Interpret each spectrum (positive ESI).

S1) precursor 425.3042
55.0544,5 "C4H7+"
57.0701,18 "C4H9+"
69.0698,100 "C5H9+"
81.0697,6 "C6H9+"
83.0853,26 "C6H11+"
93.0697,5 "C7H9+"
95.0853,7 "C7H11+"
107.0853,8 "C8H11+"
109.1011,6 "C8H13+"
121.1010,5 "C9H13+"
125.1322,11 "C9H17+"
133.1009,6 "C10H13+"
135.1165,6 "C10H15+"
147.1165,8 "C11H15+"
149.1321,5 "C11H17+"
161.0957,9 "C11H13O+"
161.1320,5 "C12H17+"
182.1173,9
197.1321,5 "C15H17+"
214.1068,20
231.2101,6 "C17H27+"
255.1737,12 "C18H23O+"
283.1687,11 "C19H23O2+"
379.2985,7 "C27H39O+ (loss of CH2O2)"
397.3087,9 "C27H41O2+ (loss of CO)"
407.2930,12 "C28H39O2+ (loss of H2O)"
408.2935,5
425.3029,26 "C28H41O3+ precursor"
The ion is C28H41O3+. (p = 0.99). Retention 520 s.

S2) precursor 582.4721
62.0601,4 "C2H8NO+"
81.0697,14 "C6H9+"
84.0806,7 "C5H10N+"
102.0911,36 "C5H12NO+"
115.0387,8 "C5H7O3+"
123.1165,34 "C9H15+"
311.2936,50 "C20H39O2+"
312.2969,5
368.3512,100 "C23H46NO2+"
369.3544,12
394.3668,4 "C25H48NO2+"
582.4712,36 "C34H64NO6+ precursor"
The ion is C34H64NO6+. (p = 0.93). Retention 523 s.

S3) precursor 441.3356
57.0701,14 "C4H9+"
69.0698,63 "C5H9+"
81.0697,10 "C6H9+"
83.0853,18 "C6H11+"
93.0697,8 "C7H9+"
95.0853,11 "C7H11+"
107.0854,9 "C8H11+"
109.1010,8 "C8H13+"
125.0959,15 "C8H13O+"
125.1322,7 "C9H17+"
145.1010,7 "C11H13+"
171.0801,7 "C12H11O+"
173.0959,9 "C12H13O+"
180.1015,9
194.0808,8
201.1636,10 "C15H21+"
203.1062,93 "C13H15O2+"
204.1097,8
212.0913,17
214.1069,10
244.1172,7
267.1735,7 "C19H23O+"
391.2983,14 "C28H39O+ (loss of CH6O2)"
395.2932,22 "C27H39O2+ (loss of C2H6O)"
409.3092,26 "C28H41O2+ (loss of CH4O)"
410.2671,7
423.3249,100 "C29H43O2+ (loss of H2O)"
424.3291,20
The ion is C29H45O3+. (p = 1.00). Retention 523 s.

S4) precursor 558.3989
59.0605,86
67.0542,30 "C5H7+"
69.0699,23 "C5H9+"
81.0697,48 "C6H9+"
93.0697,17 "C7H9+"
95.0854,49 "C7H11+"
107.0855,9 "C8H11+"
109.1010,31 "C8H13+"
121.1010,9 "C9H13+"
123.1161,9 "C9H15+"
135.1164,8 "C10H15+"
153.0542,9 "C8H9O3+"
161.0591,23 "C10H9O2+"
161.1316,9 "C12H17+"
163.0752,38 "C10H11O2+"
179.0701,42 "C10H11O3+"
181.0492,65 "C9H9O4+"
181.0855,10 "C10H13O3+"
207.0645,53 "C11H11O4+"
209.0801,37 "C11H13O4+"
225.0754,32 "C11H13O5+"
235.0600,31 "C12H11O5+"
253.0698,100 "C12H13O6+"
263.1273,51 "C15H19O4+"
281.1370,38 "C15H21O5+"
309.1321,40
337.2003,9
439.2668,33
Ion C30H56NO8+, likely [M+NH4]+ of C30H52O8; structure open. (p = 0.91). Retention 525 s.

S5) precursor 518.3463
79.0541,10 "C6H7+"
81.0697,11 "C6H9+"
93.0697,22 "C7H9+"
105.0697,6 "C8H9+"
107.0489,18 "C7H7O+"
107.0853,14 "C8H11+"
109.1010,6 "C8H13+"
121.1009,31 "C9H13+"
131.0852,23 "C10H11+"
133.1008,5 "C10H13+"
149.0957,100 "C10H13O+"
150.0990,5
151.1113,5 "C10H15O+"
167.1062,52 "C10H15O2+"
169.1218,4 "C10H17O2+"
317.2103,7 "C20H29O3+"
Best ion formula, uncertain: C30H48NO6+. (p = 0.81). Retention 526 s.

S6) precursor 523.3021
189.0881,3 "C10H14NaO2+"
191.1037,1 "C10H16NaO2+"
355.1867,12 "C20H28NaO4+"
356.1902,1
357.2024,22 "C20H30NaO4+"
358.2058,2
523.3015,100 "C30H44NaO6+ precursor"
Ion C30H44NaO6+, likely [M+Na]+ of C30H44O6; structure open. (p = 0.96). Retention 527 s.

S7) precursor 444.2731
57.0700,36 "C4H9+"
69.0698,23 "C5H9+"
95.0853,11 "C7H11+"
98.0962,23 "C6H12N+"
105.0697,21 "C8H9+"
107.0853,12 "C8H11+"
109.1009,11 "C8H13+"
119.0852,16 "C9H11+"
128.0339,17 "C5H6NO3+"
145.1007,12 "C11H13+"
154.0858,10 "C8H12NO2+"
159.1166,10 "C12H15+"
161.1320,65 "C12H17+"
163.1476,13 "C12H19+"
170.1171,26 "C9H16NO2+"
182.1172,14 "C10H16NO2+"
189.1269,14 "C13H17O+"
196.0963,13 "C10H14NO3+"
214.1068,100 "C10H16NO4+"
228.0863,19 "C10H14NO5+"
231.1737,10 "C16H23O+"
261.1843,14 "C17H25O2+"
285.1844,15 "C19H25O2+"
358.2365,12 "C22H32NO3+ (loss of C4H6O2)"
360.2155,14 "C21H30NO4+ (loss of C5H8O)"
368.2572,16 "C24H34NO2+ (loss of C2H4O3)"
426.2575,14
426.3003,29
The ion is C26H38NO5+. (p = 1.00). Retention 530 s.

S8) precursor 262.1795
67.0540,1 "C5H7+"
69.0697,1 "C5H9+"
81.0697,2 "C6H9+"
91.0540,1 "C7H7+"
95.0853,3 "C7H11+"
97.1007,1 "C7H13+"
105.0698,2 "C8H9+"
107.0852,1 "C8H11+"
109.1010,2 "C8H13+"
119.0854,2 "C9H11+"
121.1007,1 "C9H13+"
124.0390,10 "C6H6NO2+"
133.1011,1 "C10H13+"
138.0545,4 "C7H8NO2+"
147.1159,1 "C11H15+"
152.0706,1 "C8H10NO2+"
161.1320,2 "C12H17+"
163.0751,1 "C10H11O2+ (loss of C6H13N)"
166.0857,4 "C9H12NO2+ (loss of C7H12)"
177.0908,1 "C11H13O2+ (loss of C5H11N)"
189.0905,1 "C12H13O2+ (loss of C4H11N)"
192.1015,4 "C11H14NO2+ (loss of C5H10)"
215.1788,1
217.0850,1
221.0796,2
245.0797,1
245.1528,1 "C16H21O2+ (loss of NH3)"
262.1795,100 "C16H24NO2+ precursor"
The ion is C16H24NO2+. (p = 1.00). Retention 532 s.

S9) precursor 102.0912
56.0497,3 "C3H6N+ (loss of C2H6O)"
57.0337,3 "C3H5O+ (loss of C2H7N)"
57.0701,47 "C4H9+ (loss of CH3NO)"
58.0652,5 "C3H8N+ (loss of C2H4O)"
59.0605,9
60.0445,6 "C2H6NO+ (loss of C3H6)"
60.0557,8
67.0543,3 "C5H7+ (loss of H2O + NH3)"
72.0806,2 "C4H10N+ (loss of CH2O)"
73.0522,3
74.0598,3 "C3H8NO+ (loss of C2H4)"
74.0963,15 "C4H12N+ (loss of CO)"
84.0806,14 "C5H10N+ (loss of H2O)"
85.0282,13
85.0646,6 "C5H9O+ (loss of NH3)"
102.0911,100 "C5H12NO+ precursor"
The ion is C5H12NO+. (p = 1.00). Retention 532 s.

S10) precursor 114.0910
55.0543,1 "C4H7+ (loss of C2H5NO)"
58.0288,3 "C2H4NO+ (loss of C4H8)"
58.0652,1 "C3H8N+ (loss of C3H4O)"
67.0291,2
67.0543,1 "C5H7+ (loss of CH5NO)"
68.0494,1 "C4H6N+ (loss of C2H6O)"
69.0334,14 "C4H5O+ (loss of C2H7N)"
69.0698,6 "C5H9+ (loss of CH3NO)"
70.0368,2
70.0650,1 "C4H8N+ (loss of C2H4O)"
72.0806,4 "C4H10N+ (loss of C2H2O)"
73.0646,1 "C4H9O+ (loss of C2H3N)"
79.0541,4 "C6H7+ (loss of H2O + NH3)"
83.0490,1 "C5H7O+ (loss of CH5N)"
86.0597,1 "C4H8NO+ (loss of C2H4)"
86.0962,1 "C5H12N+ (loss of CO)"
96.0805,5 "C6H10N+ (loss of H2O)"
97.0283,1
97.0647,2 "C6H9O+ (loss of NH3)"
114.0911,100 "C6H12NO+ precursor"
The ion is C6H12NO+. (p = 1.00). Retention 533 s.

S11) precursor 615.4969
55.0544,18 "C4H7+"
67.0542,81 "C5H7+"
69.0698,27 "C5H9+"
79.0541,25 "C6H7+"
81.0697,100 "C6H9+"
83.0854,23 "C6H11+"
91.0540,16 "C7H7+"
93.0697,44 "C7H9+"
95.0853,89 "C7H11+"
105.0697,17 "C8H9+"
107.0853,31 "C8H11+"
109.1010,47 "C8H13+"
119.0853,21 "C9H11+"
121.1009,34 "C9H13+"
123.1165,24 "C9H15+"
131.0853,15 "C10H11+"
133.1010,17 "C10H13+"
135.1166,28 "C10H15+"
145.1008,15 "C11H13+"
147.1165,20 "C11H15+"
149.1320,22 "C11H17+"
159.1163,12 "C12H15+"
161.1321,17 "C12H17+"
163.1477,11 "C12H19+"
173.1320,13 "C13H17+"
261.2209,26 "C18H29O+"
335.2568,38 "C21H35O3+"
337.2728,22 "C21H37O3+"
The ion is C39H67O5+. (p = 0.99). Retention 540 s.

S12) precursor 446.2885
57.0701,5 "C4H9+"
69.0699,12 "C5H9+"
81.0697,5 "C6H9+"
95.0853,6 "C7H11+"
105.0697,10 "C8H9+"
119.0852,8 "C9H11+"
138.0184,9
145.1009,7 "C11H13+"
159.1166,6 "C12H15+"
161.1322,35 "C12H17+"
168.1017,10 "C9H14NO2+"
170.1171,18 "C9H16NO2+"
182.1174,11 "C10H16NO2+"
189.1270,8 "C13H17O+"
196.0964,9 "C10H14NO3+"
212.0914,7 "C10H14NO4+"
214.1069,100 "C10H16NO4+"
215.1104,9
215.1793,9 "C16H23+"
233.1897,9 "C16H25O+"
261.1844,8 "C17H25O2+"
343.2614,7
356.2210,10 "C22H30NO3+ (loss of C4H10O2)"
392.2580,8
410.2685,23 "C26H36NO3+ (loss of 2 H2O)"
428.2785,31 "C26H38NO4+ (loss of H2O)"
429.2817,5
446.2888,8 "C26H40NO5+ precursor"
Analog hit: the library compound | CCC(C)c1c(O)c(C(=O)C2C3C(C)CC(C)CC3C=CC2C2(C)OC2C)c(O)n1C | [M+H]+ | delta +15.9949 | +O. So [M+H]+ of C26H39NO5. Treat the relationship as a lead only. Retention 541 s.

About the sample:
Sample origin: Alternaria
Instrument: Q Exactive
Sample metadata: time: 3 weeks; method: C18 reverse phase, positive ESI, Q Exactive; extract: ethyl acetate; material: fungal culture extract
Data set: Chemical and Genetic Fungal Diversity
